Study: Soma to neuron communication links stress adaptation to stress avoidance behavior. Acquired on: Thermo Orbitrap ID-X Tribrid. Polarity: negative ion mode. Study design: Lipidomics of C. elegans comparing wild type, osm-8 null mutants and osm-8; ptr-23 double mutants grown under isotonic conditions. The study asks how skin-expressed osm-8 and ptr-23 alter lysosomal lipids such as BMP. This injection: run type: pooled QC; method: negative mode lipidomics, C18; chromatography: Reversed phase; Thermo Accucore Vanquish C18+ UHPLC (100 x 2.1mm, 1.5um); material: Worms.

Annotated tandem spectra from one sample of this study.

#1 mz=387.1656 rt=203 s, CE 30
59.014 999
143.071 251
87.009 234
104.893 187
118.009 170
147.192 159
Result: The ion is C18H27O9-.
Assigned peaks: 59.014 C2H3O2- | 87.009 C3H3O3- | 143.071 C7H11O3-

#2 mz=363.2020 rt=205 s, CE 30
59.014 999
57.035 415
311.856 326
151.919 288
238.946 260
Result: The ion is C17H31O8-.
Assigned peaks: 57.035 C3H5O- | 59.014 C2H3O2-

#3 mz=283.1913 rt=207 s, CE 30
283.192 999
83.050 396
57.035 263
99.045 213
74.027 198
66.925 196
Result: The ion is C16H27O4-.
Assigned peaks: 57.035 C3H5O- | 83.050 C5H7O- | 99.045 C5H7O2- (C11H20O2 lost) | 283.192 C16H27O4- (precursor)

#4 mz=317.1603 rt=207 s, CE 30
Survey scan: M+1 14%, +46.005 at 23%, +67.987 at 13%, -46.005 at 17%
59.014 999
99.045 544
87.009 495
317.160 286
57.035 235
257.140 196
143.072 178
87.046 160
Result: The ion is C15H25O7-.
Assigned peaks: 57.035 C3H5O- | 59.014 C2H3O2- | 87.009 C3H3O3- | 87.046 C4H7O2- | 99.045 C5H7O2- | 143.072 C7H11O3- (C8H14O4 lost) | 257.140 C13H21O5- (C2H4O2 lost) | 317.160 C15H25O7- (precursor)

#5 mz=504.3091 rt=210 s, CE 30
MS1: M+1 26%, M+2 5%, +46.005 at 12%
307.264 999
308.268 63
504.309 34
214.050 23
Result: lysophosphatidylethanolamine; LPE 20:2; C25H48NO7P; [M-H]-. Double-bond position and branching are not determined.
Assigned peaks: 307.264 C20H35O2- (C5H12NO5P lost) | 504.309 C25H47NO7P- (precursor)

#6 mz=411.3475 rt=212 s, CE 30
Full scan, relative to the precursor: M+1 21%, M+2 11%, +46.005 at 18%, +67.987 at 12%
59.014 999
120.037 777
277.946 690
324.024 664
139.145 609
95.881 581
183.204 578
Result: No confident match or formula.

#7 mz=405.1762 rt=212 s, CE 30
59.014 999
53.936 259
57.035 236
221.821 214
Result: The ion is C18H29O10-.
Assigned peaks: 57.035 C3H5O- | 59.014 C2H3O2-

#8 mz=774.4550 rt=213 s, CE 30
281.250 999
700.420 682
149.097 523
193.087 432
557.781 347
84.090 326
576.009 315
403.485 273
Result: Unassigned.

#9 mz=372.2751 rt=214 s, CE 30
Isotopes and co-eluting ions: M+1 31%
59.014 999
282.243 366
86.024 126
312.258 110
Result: The ion is C20H38NO5-.
Assigned peaks: 59.014 C2H3O2- | 86.024 C3H4NO2- | 282.243 C17H32NO2- (C3H6O3 lost)

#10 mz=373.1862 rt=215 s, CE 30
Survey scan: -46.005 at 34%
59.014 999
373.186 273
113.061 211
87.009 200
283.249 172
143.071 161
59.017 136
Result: The ion is C18H29O8-.
Assigned peaks: 59.014 C2H3O2- | 87.009 C3H3O3- | 113.061 C6H9O2- | 143.071 C7H11O3- | 373.186 C18H29O8- (precursor)

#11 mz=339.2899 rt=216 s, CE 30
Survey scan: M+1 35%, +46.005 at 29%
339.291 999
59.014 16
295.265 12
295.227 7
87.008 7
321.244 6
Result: C21H39O3-; most likely C21H40O3 as [M-H]-. No structure assigned.
Assigned peaks: 59.014 C2H3O2- | 87.008 C3H3O3- | 295.227 C18H31O3- (C3H8 lost) | 339.291 C21H39O3- (precursor)

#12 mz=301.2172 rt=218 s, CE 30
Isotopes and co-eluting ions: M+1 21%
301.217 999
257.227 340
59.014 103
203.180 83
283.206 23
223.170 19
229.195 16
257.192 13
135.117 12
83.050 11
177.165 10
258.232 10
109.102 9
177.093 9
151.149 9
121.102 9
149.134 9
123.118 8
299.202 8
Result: Tentative: FA 20:5 (C20H30O2, [M-H]-).
Assigned peaks: 59.014 C2H3O2- | 83.050 C5H7O- | 135.117 C10H15- (C10H14O2 lost) | 203.180 C15H23- (C5H6O2 lost) | 257.227 C19H29- (CO2 lost) | 301.217 C20H29O2- (precursor)
